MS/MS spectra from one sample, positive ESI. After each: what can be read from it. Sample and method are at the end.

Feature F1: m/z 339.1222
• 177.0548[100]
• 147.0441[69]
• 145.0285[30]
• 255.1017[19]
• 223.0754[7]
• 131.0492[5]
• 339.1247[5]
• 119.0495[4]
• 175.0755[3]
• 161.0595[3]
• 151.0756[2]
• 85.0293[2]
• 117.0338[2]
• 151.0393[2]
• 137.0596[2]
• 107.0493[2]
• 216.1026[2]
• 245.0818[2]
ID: Putatively Demethoxycurcumin (C20H18O5, [M+H]+): C(=Cc1ccc(O)cc1)C(=O)CC(=O)C=Cc1ccc(O)c(OC)c1 No standard was run, so an isomer is possible. Eluted at 3.8 min.
Peak assignments: m/z 107.0493 C7H7O+ | m/z 117.0338 C8H5O+ | m/z 119.0495 C8H7O+ from *C=Cc1ccc(O)cc1 | m/z 131.0492 C9H7O+ | m/z 137.0596 C8H9O2+ | m/z 145.0285 C9H5O2+ | m/z 147.0441 C9H7O2+ coumaroyl acylium | m/z 151.0393 C8H7O3+ | m/z 151.0756 C9H11O2+ | m/z 161.0595 C10H9O2+ from *CC(=O)C=Cc1ccc(O)cc1 | m/z 175.0755 C11H11O2+ | m/z 177.0548 C10H9O3+ feruloyl acylium | m/z 223.0754 C15H11O2+ | m/z 255.1017 C16H15O3+ | m/z 339.1247 C20H19O5+ (precursor)

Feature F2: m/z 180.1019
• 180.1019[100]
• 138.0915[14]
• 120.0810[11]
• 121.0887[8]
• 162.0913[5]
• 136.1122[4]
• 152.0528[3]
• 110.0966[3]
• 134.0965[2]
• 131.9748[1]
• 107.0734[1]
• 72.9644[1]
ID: The ion is C10H14NO2+. Estimated probability 0.99. Eluted at 4.0 min.
Peak assignments: m/z 110.0966 C7H12N+ | m/z 120.0810 C8H10N+ | m/z 121.0887 C8H11N+• | m/z 134.0965 C9H12N+ | m/z 136.1122 C9H14N+ | m/z 138.0915 C8H12NO+ | m/z 162.0913 C10H12NO+ | m/z 180.1019 C10H14NO2+ (precursor)

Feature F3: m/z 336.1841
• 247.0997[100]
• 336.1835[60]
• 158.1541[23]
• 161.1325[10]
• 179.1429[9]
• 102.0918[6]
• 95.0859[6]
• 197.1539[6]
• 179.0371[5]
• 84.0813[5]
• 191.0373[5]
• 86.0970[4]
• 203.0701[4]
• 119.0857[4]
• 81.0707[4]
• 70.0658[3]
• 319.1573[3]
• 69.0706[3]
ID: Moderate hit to Hydroxychloroquine, CCN(CCO)CCCC(C)Nc1ccnc2cc(Cl)ccc12; C18H26ClN3O as [M+H]+. The formula is firmer than the structure. Eluted at 2.9 min.
Peak assignments: m/z 69.0706 C5H9+ | m/z 84.0813 C5H10N+ | m/z 102.0918 C5H12NO+ | m/z 158.1541 C9H20NO+ | m/z 179.0371 C9H8ClN2+ | m/z 191.0373 C10H8ClN2+ | m/z 247.0997 C14H16ClN2+ | m/z 336.1835 C18H27ClN3O+ (precursor)

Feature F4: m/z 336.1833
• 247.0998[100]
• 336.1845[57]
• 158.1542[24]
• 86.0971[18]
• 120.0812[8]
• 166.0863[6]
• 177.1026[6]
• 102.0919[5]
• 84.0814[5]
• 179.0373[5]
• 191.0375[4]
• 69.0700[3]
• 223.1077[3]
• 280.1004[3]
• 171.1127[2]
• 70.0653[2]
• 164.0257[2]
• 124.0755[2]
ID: Tentative: Hydroxychloroquine (C18H26ClN3O, [M+H]+), CCN(CCO)CCCC(C)Nc1ccnc2cc(Cl)ccc12, or a close isomer. Eluted at 2.6 min.
Peak assignments: m/z 86.0971 C5H12N+ | m/z 102.0919 C5H12NO+ | m/z 158.1542 C9H20NO+ | m/z 164.0257 C9H7ClN+ | m/z 179.0373 C9H8ClN2+ | m/z 191.0375 C10H8ClN2+ | m/z 247.0998 C14H16ClN2+ | m/z 336.1845 C18H27ClN3O+ (precursor)

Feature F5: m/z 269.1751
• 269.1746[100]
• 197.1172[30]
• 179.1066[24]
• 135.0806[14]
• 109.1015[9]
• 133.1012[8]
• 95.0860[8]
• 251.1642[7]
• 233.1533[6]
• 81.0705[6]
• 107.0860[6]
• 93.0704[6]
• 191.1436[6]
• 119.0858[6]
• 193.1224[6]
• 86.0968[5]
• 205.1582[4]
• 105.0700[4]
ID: Level 4: C15H24O4 | [M+H]+. Eluted at 2.5 min.
Peak assignments: m/z 81.0705 C6H9+ | m/z 93.0704 C7H9+ | m/z 95.0860 C7H11+ | m/z 105.0700 C8H9+ | m/z 107.0860 C8H11+ | m/z 109.1015 C8H13+ | m/z 119.0858 C9H11+ | m/z 133.1012 C10H13+ | m/z 135.0806 C9H11O+ | m/z 179.1066 C11H15O2+ | m/z 191.1436 C13H19O+ | m/z 193.1224 C12H17O2+ | m/z 197.1172 C11H17O3+ | m/z 205.1582 C14H21O+ | m/z 233.1533 C15H21O2+ | m/z 251.1642 C15H23O3+ | m/z 269.1746 C15H25O4+ (precursor)

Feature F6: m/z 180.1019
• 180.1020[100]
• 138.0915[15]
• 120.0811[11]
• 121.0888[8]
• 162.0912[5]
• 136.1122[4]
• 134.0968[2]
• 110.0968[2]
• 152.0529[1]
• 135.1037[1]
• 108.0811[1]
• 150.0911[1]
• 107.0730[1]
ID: The ion is C10H14NO2+. Estimated probability 0.99. Eluted at 3.2 min.
Peak assignments: m/z 110.0968 C7H12N+ | m/z 120.0811 C8H10N+ | m/z 121.0888 C8H11N+• | m/z 134.0968 C9H12N+ | m/z 136.1122 C9H14N+ | m/z 138.0915 C8H12NO+ | m/z 162.0912 C10H12NO+ | m/z 180.1020 C10H14NO2+ (precursor)

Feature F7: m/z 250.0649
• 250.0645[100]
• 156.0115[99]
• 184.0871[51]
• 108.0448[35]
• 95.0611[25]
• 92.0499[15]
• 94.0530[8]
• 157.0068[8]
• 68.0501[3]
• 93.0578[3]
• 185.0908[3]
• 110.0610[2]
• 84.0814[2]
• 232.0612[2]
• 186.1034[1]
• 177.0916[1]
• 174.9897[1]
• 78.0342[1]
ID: Putatively Sulfapyridine (C11H11N3O2S, [M+H]+): Nc1ccc(S(=O)(=O)Nc2ccccn2)cc1. Eluted at 2.8 min.
Peak assignments: m/z 92.0499 C6H6N+ from *c1ccc(N)cc1 | m/z 95.0611 C5H7N2+ from *Nc1ccccn1 | m/z 108.0448 C6H6NO+ | m/z 156.0115 C6H6NO2S+ from *S(=O)(=O)c1ccc(N)cc1 | m/z 157.0068 C5H5N2O2S+ from *S(=O)(=O)Nc1ccccn1 | m/z 184.0871 C11H10N3+ | m/z 186.1034 C11H12N3+ | m/z 250.0645 C11H12N3O2S+ (precursor)

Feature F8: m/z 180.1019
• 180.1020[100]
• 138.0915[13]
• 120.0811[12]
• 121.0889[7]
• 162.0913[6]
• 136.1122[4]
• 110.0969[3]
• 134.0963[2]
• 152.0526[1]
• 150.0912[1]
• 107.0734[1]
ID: The ion is C10H14NO2+. Estimated probability 0.99. Eluted at 3.7 min.
Peak assignments: m/z 110.0969 C7H12N+ | m/z 120.0811 C8H10N+ | m/z 121.0889 C8H11N+• | m/z 134.0963 C9H12N+ | m/z 136.1122 C9H14N+ | m/z 138.0915 C8H12NO+ | m/z 150.0912 C9H12NO+ | m/z 162.0913 C10H12NO+ | m/z 180.1020 C10H14NO2+ (precursor)

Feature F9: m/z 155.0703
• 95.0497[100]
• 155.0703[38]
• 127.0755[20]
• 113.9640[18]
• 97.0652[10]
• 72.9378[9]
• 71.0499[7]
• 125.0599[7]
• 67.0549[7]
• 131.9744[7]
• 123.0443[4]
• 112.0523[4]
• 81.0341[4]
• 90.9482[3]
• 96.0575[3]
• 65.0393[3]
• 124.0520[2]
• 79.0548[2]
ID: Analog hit: 3,4-Dimethoxy-5-hydroxybenzaldehyde | COc1cc(C=O)cc(O)c1OC | [M+H]+ | delta -27.9949 | -CO. So [M+H]+ of C8H10O3. The formula is firmer than the structure. Eluted at 4.0 min.
Peak assignments: m/z 65.0393 C5H5+ | m/z 67.0549 C5H7+ | m/z 95.0497 C6H7O+ | m/z 123.0443 C7H7O2+ | m/z 127.0755 C7H11O2+ | m/z 155.0703 C8H11O3+ (precursor)

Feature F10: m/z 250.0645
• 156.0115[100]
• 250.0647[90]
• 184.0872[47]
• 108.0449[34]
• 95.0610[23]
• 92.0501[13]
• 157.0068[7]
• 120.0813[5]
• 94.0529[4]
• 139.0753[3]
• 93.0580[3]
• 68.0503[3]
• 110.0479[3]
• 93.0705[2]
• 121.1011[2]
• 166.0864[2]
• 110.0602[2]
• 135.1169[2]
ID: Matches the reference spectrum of Sulfapyridine. Formula C11H11N3O2S, ion [M+H]+, structure Nc1ccc(S(=O)(=O)Nc2ccccn2)cc1. Eluted at 3.6 min.
Peak assignments: m/z 92.0501 C6H6N+ from *c1ccc(N)cc1 | m/z 95.0610 C5H7N2+ from *Nc1ccccn1 | m/z 108.0449 C6H6NO+ | m/z 156.0115 C6H6NO2S+ from *S(=O)(=O)c1ccc(N)cc1 | m/z 157.0068 C5H5N2O2S+ from *S(=O)(=O)Nc1ccccn1 | m/z 184.0872 C11H10N3+ | m/z 250.0647 C11H12N3O2S+ (precursor)

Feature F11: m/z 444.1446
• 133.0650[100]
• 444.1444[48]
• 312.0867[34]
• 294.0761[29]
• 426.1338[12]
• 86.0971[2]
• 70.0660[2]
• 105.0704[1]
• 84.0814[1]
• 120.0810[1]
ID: Level 4: C26H22NO6+. Eluted at 3.1 min.
Peak assignments: m/z 133.0650 C9H9O+ | m/z 294.0761 C17H12NO4+ | m/z 312.0867 C17H14NO5+ | m/z 426.1338 C26H20NO5+ | m/z 444.1444 C26H22NO6+ (precursor)

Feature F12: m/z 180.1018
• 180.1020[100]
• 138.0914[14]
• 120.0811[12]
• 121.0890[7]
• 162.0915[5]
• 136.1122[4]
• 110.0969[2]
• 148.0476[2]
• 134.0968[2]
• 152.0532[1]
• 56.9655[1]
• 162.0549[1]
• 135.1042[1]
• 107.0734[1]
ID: The ion is C10H14NO2+. Estimated probability 0.99. Eluted at 3.5 min.
Peak assignments: m/z 110.0969 C7H12N+ | m/z 120.0811 C8H10N+ | m/z 121.0890 C8H11N+• | m/z 134.0968 C9H12N+ | m/z 136.1122 C9H14N+ | m/z 138.0914 C8H12NO+ | m/z 162.0915 C10H12NO+ | m/z 180.1020 C10H14NO2+ (precursor)

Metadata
Species: Homo sapiens
Acquired on: Q Exactive
Material: feces
Clinical group: rheumatoid arthritis
Extract: methanol-water (1:1)
Method: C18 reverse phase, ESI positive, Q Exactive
Treatment: anti-inflammatory diet
Time: visit T2
Title: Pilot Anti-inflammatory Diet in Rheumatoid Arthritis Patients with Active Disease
